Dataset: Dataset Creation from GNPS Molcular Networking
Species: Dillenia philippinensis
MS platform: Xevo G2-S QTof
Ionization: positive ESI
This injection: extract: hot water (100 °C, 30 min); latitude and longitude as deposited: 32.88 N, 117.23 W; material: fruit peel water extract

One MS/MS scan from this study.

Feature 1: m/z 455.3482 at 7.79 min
95.085	1
109.102	2	C8H13+
127.111	1
149.131	1
163.146	1
175.153	2
177.168	4
189.162	2	C14H21+
190.168	1
191.183	1
201.166	2
203.179	4	C15H23+
207.183	1
235.166	1	C15H23O2+
249.190	1
259.165	1
261.178	3
262.184	1
275.200	3	C18H27O2+
283.241	1
327.245	1
328.238	1
329.251	8
330.246	3
343.263	2	C23H35O2+
391.336	1	C29H43+ (CH2O2 + H2O lost)
408.330	2
409.347	16	C29H45O+ (CH2O2 lost)
410.358	3
411.341	1
415.284	1
436.321	1
437.343	30	C30H45O2+ (H2O lost)
438.345	6
439.348	1
455.350	100	C30H47O3+ precursor
Call: The ion is C30H47O3+. Estimated probability 0.98.
Structure candidates, most likely first: 0.07 Hederagenin, CC1(C)CCC2(C(=O)O)CCC3(C)C(=CCC4C5(C)CCC(O)C(C)(CO)C5CCC43C)C2C1 as [M+H-H2O]+ | 0.05 C=C(C)C1CCC2(C)C(CC=C3C4CC(C)(C)CCC4(C(=O)O)CCC32C)C1(C)CCC=O as [M+H]+ | 0.03 3-Hydroxy-11-ursen-28,13-olide, CC1CCC23CCC4(C)C5(C)CCC6C(C)(C)C(O)CCC6(C)C5C=CC4(OC2=O)C3C1C as [M+H]+ | 0.85 other
